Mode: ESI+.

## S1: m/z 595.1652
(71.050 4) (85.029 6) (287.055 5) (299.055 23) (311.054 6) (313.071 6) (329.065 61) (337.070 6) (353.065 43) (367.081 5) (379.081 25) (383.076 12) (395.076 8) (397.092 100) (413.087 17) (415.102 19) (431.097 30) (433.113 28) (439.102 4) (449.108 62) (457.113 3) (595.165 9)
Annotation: Composition C27H31O15+; not identified further. Estimated probability 1.00. Retention 4.1 min.
Annotated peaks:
- 71.050 C4H7O+
- 85.029 C4H5O2+
- 287.055 C15H11O6+
- 299.055 C16H11O6+
- 311.054 C17H11O6+
- 313.071 C17H13O6+
- 329.065 C17H13O7+
- 337.070 C19H13O6+
- 353.065 C19H13O7+
- 367.081 C20H15O7+
- 383.076 C20H15O8+
- 397.092 C21H17O8+ (C6H14O7 lost)
- 413.087 C21H17O9+ (C6H14O6 lost)
- 415.102 C21H19O9+ (C6H12O6 lost)
- 431.097 C21H19O10+ (C6H12O5 lost)
- 433.113 C21H21O10+ (C6H10O5 lost)
- 449.108 C21H21O11+ (C6H10O4 lost)
- 595.165 precursor

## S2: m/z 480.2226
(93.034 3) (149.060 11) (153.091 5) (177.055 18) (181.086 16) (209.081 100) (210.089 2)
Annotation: Ion C24H34NO9+, likely [M+NH4]+ of C24H30O9; structure open. Estimated probability 0.96. Retention 4.1 min.
Annotated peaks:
- 149.060 C9H9O2+
- 153.091 C9H13O2+
- 177.055 C10H9O3+
- 181.086 C10H13O3+
- 209.081 C11H13O4+

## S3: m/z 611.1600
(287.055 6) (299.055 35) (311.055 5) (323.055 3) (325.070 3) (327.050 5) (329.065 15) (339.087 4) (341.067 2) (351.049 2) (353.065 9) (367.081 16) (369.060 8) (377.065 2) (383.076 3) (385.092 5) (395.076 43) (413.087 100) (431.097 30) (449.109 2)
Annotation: Composition C27H31O16+; not identified further. Estimated probability 1.00. Retention 4.1 min.
Annotated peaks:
- 287.055 C15H11O6+
- 299.055 C16H11O6+
- 311.055 C17H11O6+
- 327.050 C17H11O7+
- 329.065 C17H13O7+
- 353.065 C19H13O7+
- 367.081 C20H15O7+
- 369.060 C19H13O8+
- 385.092 C20H17O8+
- 413.087 C21H17O9+ (C6H14O7 lost)
- 431.097 C21H19O10+ (C6H12O6 lost)

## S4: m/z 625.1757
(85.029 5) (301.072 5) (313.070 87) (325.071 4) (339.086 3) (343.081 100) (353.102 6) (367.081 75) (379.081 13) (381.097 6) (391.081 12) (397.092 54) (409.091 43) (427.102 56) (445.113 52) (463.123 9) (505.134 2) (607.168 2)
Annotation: Composition C28H33O16+; not identified further. Estimated probability 1.00. Retention 4.1 min.
Annotated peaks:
- 85.029 C4H5O2+
- 301.072 C16H13O6+
- 313.070 C17H13O6+
- 325.071 C18H13O6+
- 343.081 C18H15O7+
- 353.102 C20H17O6+
- 367.081 C20H15O7+
- 381.097 C21H17O7+
- 397.092 C21H17O8+
- 427.102 C22H19O9+ (C6H14O7 lost)
- 445.113 C22H21O10+ (C6H12O6 lost)
- 463.123 C22H23O11+ (C6H10O5 lost)

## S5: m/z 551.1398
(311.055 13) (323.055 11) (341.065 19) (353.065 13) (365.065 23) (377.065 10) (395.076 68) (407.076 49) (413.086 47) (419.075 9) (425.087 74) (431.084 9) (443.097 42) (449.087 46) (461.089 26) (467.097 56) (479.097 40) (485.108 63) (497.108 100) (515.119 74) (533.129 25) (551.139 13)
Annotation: Ion C25H27O14+, likely [M+H]+ of C25H26O14; structure open. Estimated probability 0.99. Retention 4.1 min.
Candidates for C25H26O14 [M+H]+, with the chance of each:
- 6,8-Di-C-arabionopyranosylluteolin, O=c1cc(-c2ccc(O)c(O)c2)oc2c(C3OCC(O)C(O)C3O)c(O)c(C3OCC(O)C(O)C3O)c(O)c12, p=0.20
- not listed, p=0.80
Annotated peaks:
- 311.055 C17H11O6+
- 323.055 C18H11O6+
- 341.065 C18H13O7+
- 353.065 C19H13O7+ (C6H14O7 lost)
- 407.076 C22H15O8+ (C3H12O6 lost)
- 413.086 C21H17O9+ (C4H10O5 lost)
- 419.075 C23H15O8+ (C2H12O6 lost)
- 425.087 C22H17O9+ (C3H10O5 lost)
- 431.084 C17H19O13+ (C8H8O lost)
- 443.097 C22H19O10+ (C3H8O4 lost)
- 449.087 C24H17O9+ (CH10O5 lost)
- 461.089 C25H17O9+ (H10O5 lost)
- 467.097 C24H19O10+ (CH8O4 lost)
- 479.097 C25H19O10+ (H8O4 lost)
- 485.108 C24H21O11+ (CH6O3 lost)
- 497.108 C25H21O11+ (3 H2O lost)
- 515.119 C25H23O12+ (2 H2O lost)
- 533.129 C25H25O13+ (H2O lost)
- 551.139 precursor

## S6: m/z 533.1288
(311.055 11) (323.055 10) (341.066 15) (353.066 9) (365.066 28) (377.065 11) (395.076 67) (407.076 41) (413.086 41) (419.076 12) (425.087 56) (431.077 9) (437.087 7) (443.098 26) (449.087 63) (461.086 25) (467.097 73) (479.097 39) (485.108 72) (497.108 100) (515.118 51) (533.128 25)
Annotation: Composition C25H25O13+; not identified further. Estimated probability 1.00. Retention 4.1 min.
Annotated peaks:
- 311.055 C17H11O6+
- 323.055 C18H11O6+
- 341.066 C18H13O7+ (C7H12O6 lost)
- 353.066 C19H13O7+ (C6H12O6 lost)
- 365.066 C20H13O7+ (C5H12O6 lost)
- 395.076 C21H15O8+ (C4H10O5 lost)
- 407.076 C22H15O8+ (C3H10O5 lost)
- 413.086 C21H17O9+ (C4H8O4 lost)
- 419.076 C23H15O8+ (C2H10O5 lost)
- 425.087 C22H17O9+ (C3H8O4 lost)
- 431.077 C24H15O8+ (CH10O5 lost)
- 437.087 C23H17O9+ (C2H8O4 lost)
- 443.098 C22H19O10+ (C3H6O3 lost)
- 449.087 C24H17O9+ (CH8O4 lost)
- 461.086 C25H17O9+ (H8O4 lost)
- 467.097 C24H19O10+ (CH6O3 lost)
- 479.097 C25H19O10+ (3 H2O lost)
- 485.108 C24H21O11+ (CH4O2 lost)
- 497.108 C25H21O11+ (2 H2O lost)
- 515.118 C25H23O12+ (H2O lost)
- 533.128 precursor

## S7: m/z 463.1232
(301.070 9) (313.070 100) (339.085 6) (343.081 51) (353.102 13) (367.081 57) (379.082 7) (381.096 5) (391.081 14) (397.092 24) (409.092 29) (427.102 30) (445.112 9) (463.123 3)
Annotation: Composition C22H23O11+; not identified further. Estimated probability 1.00. Retention 4.1 min.
Annotated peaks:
- 301.070 C16H13O6+ (C6H10O5 lost)
- 313.070 C17H13O6+ (C5H10O5 lost)
- 339.085 C19H15O6+ (C3H8O5 lost)
- 343.081 C18H15O7+ (C4H8O4 lost)
- 353.102 C20H17O6+ (C2H6O5 lost)
- 367.081 C20H15O7+ (C2H8O4 lost)
- 379.082 C21H15O7+ (CH8O4 lost)
- 381.096 C21H17O7+ (CH6O4 lost)
- 391.081 C22H15O7+ (H8O4 lost)
- 397.092 C21H17O8+ (CH6O3 lost)
- 409.092 C22H17O8+ (3 H2O lost)
- 427.102 C22H19O9+ (2 H2O lost)
- 445.112 C22H21O10+ (H2O lost)
- 463.123 precursor

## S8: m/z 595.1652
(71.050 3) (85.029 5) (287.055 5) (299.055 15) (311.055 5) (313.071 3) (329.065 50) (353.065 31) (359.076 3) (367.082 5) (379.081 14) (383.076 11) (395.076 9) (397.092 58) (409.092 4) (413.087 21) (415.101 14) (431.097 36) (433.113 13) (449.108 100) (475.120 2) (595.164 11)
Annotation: Composition C27H31O15+; not identified further. Estimated probability 1.00. Retention 4.1 min.
Annotated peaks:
- 85.029 C4H5O2+
- 287.055 C15H11O6+
- 299.055 C16H11O6+
- 311.055 C17H11O6+
- 329.065 C17H13O7+
- 353.065 C19H13O7+
- 367.082 C20H15O7+
- 383.076 C20H15O8+
- 397.092 C21H17O8+ (C6H14O7 lost)
- 413.087 C21H17O9+ (C6H14O6 lost)
- 415.101 C21H19O9+ (C6H12O6 lost)
- 431.097 C21H19O10+ (C6H12O5 lost)
- 433.113 C21H21O10+ (C6H10O5 lost)
- 449.108 C21H21O11+ (C6H10O4 lost)
- 595.164 precursor

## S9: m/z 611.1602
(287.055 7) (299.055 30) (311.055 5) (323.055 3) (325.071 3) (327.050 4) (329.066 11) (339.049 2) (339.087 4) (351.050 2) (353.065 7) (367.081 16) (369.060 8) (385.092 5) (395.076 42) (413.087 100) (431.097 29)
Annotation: Composition C27H31O16+; not identified further. Estimated probability 1.00. Retention 4.1 min.
Annotated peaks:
- 287.055 C15H11O6+
- 299.055 C16H11O6+
- 311.055 C17H11O6+
- 327.050 C17H11O7+
- 329.066 C17H13O7+
- 353.065 C19H13O7+
- 367.081 C20H15O7+
- 369.060 C19H13O8+
- 385.092 C20H17O8+
- 413.087 C21H17O9+ (C6H14O7 lost)
- 431.097 C21H19O10+ (C6H12O6 lost)

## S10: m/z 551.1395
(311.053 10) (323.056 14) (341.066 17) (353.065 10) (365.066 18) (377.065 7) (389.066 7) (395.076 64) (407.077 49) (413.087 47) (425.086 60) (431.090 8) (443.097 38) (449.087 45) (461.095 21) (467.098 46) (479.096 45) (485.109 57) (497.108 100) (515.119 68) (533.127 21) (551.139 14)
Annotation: Ion C25H27O14+, likely [M+H]+ of C25H26O14; structure open. Estimated probability 0.99. Retention 4.1 min.
Candidates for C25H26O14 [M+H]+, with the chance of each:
- 6,8-Di-C-arabionopyranosylluteolin, O=c1cc(-c2ccc(O)c(O)c2)oc2c(C3OCC(O)C(O)C3O)c(O)c(C3OCC(O)C(O)C3O)c(O)c12, p=0.20
- not listed, p=0.80
Annotated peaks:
- 323.056 C18H11O6+
- 341.066 C18H13O7+
- 353.065 C19H13O7+ (C6H14O7 lost)
- 389.066 C22H13O7+ (C3H14O7 lost)
- 407.077 C22H15O8+ (C3H12O6 lost)
- 413.087 C21H17O9+ (C4H10O5 lost)
- 425.086 C22H17O9+ (C3H10O5 lost)
- 443.097 C22H19O10+ (C3H8O4 lost)
- 449.087 C24H17O9+ (CH10O5 lost)
- 461.095 C18H21O14+ (C7H6 lost)
- 467.098 C24H19O10+ (CH8O4 lost)
- 479.096 C25H19O10+ (H8O4 lost)
- 485.109 C24H21O11+ (CH6O3 lost)
- 497.108 C25H21O11+ (3 H2O lost)
- 515.119 C25H23O12+ (2 H2O lost)
- 551.139 precursor

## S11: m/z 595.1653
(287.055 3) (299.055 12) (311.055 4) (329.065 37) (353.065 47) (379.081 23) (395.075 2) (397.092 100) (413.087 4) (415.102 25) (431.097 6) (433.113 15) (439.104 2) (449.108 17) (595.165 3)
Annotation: Composition C27H31O15+; not identified further. Class: Flavonoids. Estimated probability 1.00. Retention 4.1 min.
Annotated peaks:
- 299.055 C16H11O6+
- 329.065 C17H13O7+
- 353.065 C19H13O7+
- 397.092 C21H17O8+ (C6H14O7 lost)
- 415.102 C21H19O9+ (C6H12O6 lost)
- 431.097 C21H19O10+ (C6H12O5 lost)
- 433.113 C21H21O10+ (C6H10O5 lost)
- 449.108 C21H21O11+ (C6H10O4 lost)
- 595.165 precursor

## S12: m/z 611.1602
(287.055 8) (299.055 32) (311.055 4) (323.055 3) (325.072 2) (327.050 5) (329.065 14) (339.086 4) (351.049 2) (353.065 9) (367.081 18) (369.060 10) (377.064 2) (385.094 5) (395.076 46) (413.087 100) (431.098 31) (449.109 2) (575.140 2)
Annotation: Composition C27H31O16+; not identified further. Class: Flavonoids. Estimated probability 1.00. Retention 4.1 min.
Annotated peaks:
- 287.055 C15H11O6+
- 299.055 C16H11O6+
- 311.055 C17H11O6+
- 327.050 C17H11O7+
- 329.065 C17H13O7+
- 339.086 C19H15O6+
- 353.065 C19H13O7+
- 367.081 C20H15O7+
- 369.060 C19H13O8+
- 385.094 C20H17O8+
- 413.087 C21H17O9+ (C6H14O7 lost)
- 431.098 C21H19O10+ (C6H12O6 lost)

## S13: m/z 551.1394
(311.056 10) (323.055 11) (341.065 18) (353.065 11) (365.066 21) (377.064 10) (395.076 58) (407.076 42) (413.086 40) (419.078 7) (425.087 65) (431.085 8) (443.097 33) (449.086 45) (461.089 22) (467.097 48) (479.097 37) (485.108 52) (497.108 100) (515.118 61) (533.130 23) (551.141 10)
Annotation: Ion C25H27O14+, likely [M+H]+ of C25H26O14; structure open. Class: Flavonoids. Estimated probability 0.99. Retention 4.1 min.
Candidates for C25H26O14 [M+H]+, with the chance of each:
- 6,8-Di-C-arabionopyranosylluteolin, O=c1cc(-c2ccc(O)c(O)c2)oc2c(C3OCC(O)C(O)C3O)c(O)c(C3OCC(O)C(O)C3O)c(O)c12, p=0.20
- not listed, p=0.80
Annotated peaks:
- 311.056 C17H11O6+
- 323.055 C18H11O6+
- 341.065 C18H13O7+
- 353.065 C19H13O7+ (C6H14O7 lost)
- 407.076 C22H15O8+ (C3H12O6 lost)
- 413.086 C21H17O9+ (C4H10O5 lost)
- 419.078 C23H15O8+ (C2H12O6 lost)
- 425.087 C22H17O9+ (C3H10O5 lost)
- 443.097 C22H19O10+ (C3H8O4 lost)
- 449.086 C24H17O9+ (CH10O5 lost)
- 461.089 C25H17O9+ (H10O5 lost)
- 467.097 C24H19O10+ (CH8O4 lost)
- 479.097 C25H19O10+ (H8O4 lost)
- 485.108 C24H21O11+ (CH6O3 lost)
- 497.108 C25H21O11+ (3 H2O lost)
- 515.118 C25H23O12+ (2 H2O lost)
- 533.130 C25H25O13+ (H2O lost)
- 551.141 precursor

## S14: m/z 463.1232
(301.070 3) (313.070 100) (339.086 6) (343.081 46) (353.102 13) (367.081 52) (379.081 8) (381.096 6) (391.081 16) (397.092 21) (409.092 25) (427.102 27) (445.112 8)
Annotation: Composition C22H23O11+; not identified further. Estimated probability 1.00. Retention 4.1 min.
Annotated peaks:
- 313.070 C17H13O6+ (C5H10O5 lost)
- 339.086 C19H15O6+ (C3H8O5 lost)
- 343.081 C18H15O7+ (C4H8O4 lost)
- 353.102 C20H17O6+ (C2H6O5 lost)
- 367.081 C20H15O7+ (C2H8O4 lost)
- 379.081 C21H15O7+ (CH8O4 lost)
- 381.096 C21H17O7+ (CH6O4 lost)
- 391.081 C22H15O7+ (H8O4 lost)
- 397.092 C21H17O8+ (CH6O3 lost)
- 409.092 C22H17O8+ (3 H2O lost)
- 427.102 C22H19O9+ (2 H2O lost)
- 445.112 C22H21O10+ (H2O lost)

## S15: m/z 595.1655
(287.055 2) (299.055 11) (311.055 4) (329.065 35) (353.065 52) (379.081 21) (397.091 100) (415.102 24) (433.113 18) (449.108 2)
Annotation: Composition C27H31O15+; not identified further. Estimated probability 1.00. Retention 4.1 min.
Annotated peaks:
- 299.055 C16H11O6+
- 329.065 C17H13O7+
- 353.065 C19H13O7+
- 397.091 C21H17O8+ (C6H14O7 lost)
- 415.102 C21H19O9+ (C6H12O6 lost)
- 433.113 C21H21O10+ (C6H10O5 lost)

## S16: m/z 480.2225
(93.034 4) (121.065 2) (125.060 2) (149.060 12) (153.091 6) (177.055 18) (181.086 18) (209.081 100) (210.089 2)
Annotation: Ion C24H34NO9+, likely [M+NH4]+ of C24H30O9; structure open. Estimated probability 0.97. Retention 4.1 min.
Annotated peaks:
- 149.060 C9H9O2+
- 153.091 C9H13O2+
- 177.055 C10H9O3+
- 181.086 C10H13O3+
- 209.081 C11H13O4+

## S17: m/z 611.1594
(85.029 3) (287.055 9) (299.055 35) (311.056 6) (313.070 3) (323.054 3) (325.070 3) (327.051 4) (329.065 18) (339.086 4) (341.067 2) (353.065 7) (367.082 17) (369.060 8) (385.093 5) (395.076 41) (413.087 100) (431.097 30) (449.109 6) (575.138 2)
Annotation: Composition C27H31O16+; not identified further. Estimated probability 1.00. Retention 4.1 min.
Annotated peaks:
- 287.055 C15H11O6+
- 299.055 C16H11O6+
- 311.056 C17H11O6+
- 329.065 C17H13O7+
- 353.065 C19H13O7+
- 367.082 C20H15O7+
- 369.060 C19H13O8+
- 385.093 C20H17O8+
- 413.087 C21H17O9+ (C6H14O7 lost)
- 431.097 C21H19O10+ (C6H12O6 lost)
- 449.109 C21H21O11+ (C6H10O5 lost)

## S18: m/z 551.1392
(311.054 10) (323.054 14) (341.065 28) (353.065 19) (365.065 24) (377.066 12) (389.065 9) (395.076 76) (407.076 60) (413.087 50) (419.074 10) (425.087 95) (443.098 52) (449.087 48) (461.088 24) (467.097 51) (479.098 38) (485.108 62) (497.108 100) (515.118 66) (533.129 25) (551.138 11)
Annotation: Ion C25H27O14+, likely [M+H]+ of C25H26O14; structure open. Estimated probability 0.99. Retention 4.1 min.
Candidates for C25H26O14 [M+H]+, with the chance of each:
- 6,8-Di-C-arabionopyranosylluteolin, O=c1cc(-c2ccc(O)c(O)c2)oc2c(C3OCC(O)C(O)C3O)c(O)c(C3OCC(O)C(O)C3O)c(O)c12, p=0.20
- not listed, p=0.80
Annotated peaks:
- 311.054 C17H11O6+
- 323.054 C18H11O6+
- 341.065 C18H13O7+
- 353.065 C19H13O7+ (C6H14O7 lost)
- 389.065 C22H13O7+ (C3H14O7 lost)
- 407.076 C22H15O8+ (C3H12O6 lost)
- 413.087 C21H17O9+ (C4H10O5 lost)
- 425.087 C22H17O9+ (C3H10O5 lost)
- 443.098 C22H19O10+ (C3H8O4 lost)
- 449.087 C24H17O9+ (CH10O5 lost)
- 461.088 C25H17O9+ (H10O5 lost)
- 467.097 C24H19O10+ (CH8O4 lost)
- 479.098 C25H19O10+ (H8O4 lost)
- 485.108 C24H21O11+ (CH6O3 lost)
- 497.108 C25H21O11+ (3 H2O lost)
- 515.118 C25H23O12+ (2 H2O lost)
- 533.129 C25H25O13+ (H2O lost)
- 551.138 precursor

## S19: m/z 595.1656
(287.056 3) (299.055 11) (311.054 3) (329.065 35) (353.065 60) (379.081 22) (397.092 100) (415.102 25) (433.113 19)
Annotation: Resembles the [M+H]+ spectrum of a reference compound (CC1OC(Oc2cc(O)c3c(=O)cc(-c4ccc(O)cc4)oc3c2C2OC(CO)C(O)C(O)C2O)C(O)C(O)C1O, m/z 579.1708); the precursor differs by +O. Likely C27H30O15, observed as [M+H]+. The link is tentative. Retention 4.1 min.
Annotated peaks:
- 287.056 C15H11O6+
- 299.055 C16H11O6+
- 311.054 C17H11O6+
- 329.065 C17H13O7+
- 353.065 C19H13O7+
- 397.092 C21H17O8+ (C6H14O7 lost)
- 415.102 C21H19O9+ (C6H12O6 lost)
- 433.113 C21H21O10+ (C6H10O5 lost)

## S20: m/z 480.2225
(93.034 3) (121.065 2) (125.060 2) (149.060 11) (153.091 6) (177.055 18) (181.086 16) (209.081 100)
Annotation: Ion C24H34NO9+, likely [M+NH4]+ of C24H30O9; structure open. Estimated probability 0.96. Retention 4.1 min.
Annotated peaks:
- 149.060 C9H9O2+
- 153.091 C9H13O2+
- 177.055 C10H9O3+
- 181.086 C10H13O3+
- 209.081 C11H13O4+

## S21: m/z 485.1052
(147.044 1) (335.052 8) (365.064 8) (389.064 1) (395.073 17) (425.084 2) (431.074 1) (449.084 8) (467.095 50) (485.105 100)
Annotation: Composition C22H22NaO11+; not identified further. Estimated probability 0.99. Retention 4.1 min.
Annotated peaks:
- 335.052 C17H12NaO6+ (C5H10O5 lost)
- 365.064 C18H14NaO7+ (C4H8O4 lost)
- 395.073 C19H16NaO8+ (C3H6O3 lost)
- 467.095 C22H20NaO10+ (H2O lost)
- 485.105 precursor

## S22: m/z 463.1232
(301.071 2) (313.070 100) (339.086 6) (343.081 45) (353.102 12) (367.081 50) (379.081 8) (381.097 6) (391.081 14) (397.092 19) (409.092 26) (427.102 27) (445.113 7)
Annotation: Composition C22H23O11+; not identified further. Class: Flavonoids. Estimated probability 1.00. Retention 4.2 min.
Annotated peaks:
- 313.070 C17H13O6+ (C5H10O5 lost)
- 339.086 C19H15O6+ (C3H8O5 lost)
- 343.081 C18H15O7+ (C4H8O4 lost)
- 353.102 C20H17O6+ (C2H6O5 lost)
- 367.081 C20H15O7+ (C2H8O4 lost)
- 379.081 C21H15O7+ (CH8O4 lost)
- 381.097 C21H17O7+ (CH6O4 lost)
- 391.081 C22H15O7+ (H8O4 lost)
- 397.092 C21H17O8+ (CH6O3 lost)
- 409.092 C22H17O8+ (3 H2O lost)
- 427.102 C22H19O9+ (2 H2O lost)
- 445.113 C22H21O10+ (H2O lost)

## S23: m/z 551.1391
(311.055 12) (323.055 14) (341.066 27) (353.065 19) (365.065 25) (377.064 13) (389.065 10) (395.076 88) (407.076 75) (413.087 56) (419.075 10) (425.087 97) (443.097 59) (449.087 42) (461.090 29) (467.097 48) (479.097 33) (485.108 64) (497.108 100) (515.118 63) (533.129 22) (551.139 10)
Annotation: Ion C25H27O14+, likely [M+H]+ of C25H26O14; structure open. Estimated probability 0.99. Retention 4.2 min.
Candidates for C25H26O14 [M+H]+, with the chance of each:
- 6,8-Di-C-arabionopyranosylluteolin, O=c1cc(-c2ccc(O)c(O)c2)oc2c(C3OCC(O)C(O)C3O)c(O)c(C3OCC(O)C(O)C3O)c(O)c12, p=0.20
- not listed, p=0.80
Annotated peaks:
- 311.055 C17H11O6+
- 323.055 C18H11O6+
- 341.066 C18H13O7+
- 353.065 C19H13O7+ (C6H14O7 lost)
- 389.065 C22H13O7+ (C3H14O7 lost)
- 407.076 C22H15O8+ (C3H12O6 lost)
- 413.087 C21H17O9+ (C4H10O5 lost)
- 419.075 C23H15O8+ (C2H12O6 lost)
- 425.087 C22H17O9+ (C3H10O5 lost)
- 443.097 C22H19O10+ (C3H8O4 lost)
- 449.087 C24H17O9+ (CH10O5 lost)
- 467.097 C24H19O10+ (CH8O4 lost)
- 479.097 C25H19O10+ (H8O4 lost)
- 485.108 C24H21O11+ (CH6O3 lost)
- 497.108 C25H21O11+ (3 H2O lost)
- 515.118 C25H23O12+ (2 H2O lost)
- 533.129 C25H25O13+ (H2O lost)
- 551.139 precursor

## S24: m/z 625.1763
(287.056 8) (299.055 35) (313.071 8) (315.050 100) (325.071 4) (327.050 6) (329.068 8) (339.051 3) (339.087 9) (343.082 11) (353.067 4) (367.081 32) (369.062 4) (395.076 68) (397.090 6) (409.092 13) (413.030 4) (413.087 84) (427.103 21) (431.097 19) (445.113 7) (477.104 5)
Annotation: Composition C28H33O16+; not identified further. Estimated probability 0.99. Retention 4.2 min.
Annotated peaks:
- 287.056 C15H11O6+
- 299.055 C16H11O6+
- 313.071 C17H13O6+
- 315.050 C16H11O7+
- 327.050 C17H11O7+
- 339.087 C19H15O6+
- 343.082 C18H15O7+
- 367.081 C20H15O7+
- 397.090 C21H17O8+
- 413.087 C21H17O9+
- 427.103 C22H19O9+ (C6H14O7 lost)
- 431.097 C21H19O10+ (C7H14O6 lost)
- 445.113 C22H21O10+ (C6H12O6 lost)
- 477.104 C22H21O12+ (C6H12O4 lost)

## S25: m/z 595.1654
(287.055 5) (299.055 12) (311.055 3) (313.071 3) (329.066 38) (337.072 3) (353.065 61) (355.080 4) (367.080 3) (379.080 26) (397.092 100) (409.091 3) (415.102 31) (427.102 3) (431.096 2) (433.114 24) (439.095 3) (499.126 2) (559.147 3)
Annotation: Composition C27H31O15+; not identified further. Estimated probability 1.00. Retention 4.2 min.
Annotated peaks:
- 287.055 C15H11O6+
- 299.055 C16H11O6+
- 329.066 C17H13O7+
- 353.065 C19H13O7+
- 397.092 C21H17O8+ (C6H14O7 lost)
- 415.102 C21H19O9+ (C6H12O6 lost)
- 433.114 C21H21O10+ (C6H10O5 lost)

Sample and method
Source: Saccharum officinarum
Mass spectrometer: Orbitrap Fusion
Setting: botanical garden, adult live plants
Material: leaf
Data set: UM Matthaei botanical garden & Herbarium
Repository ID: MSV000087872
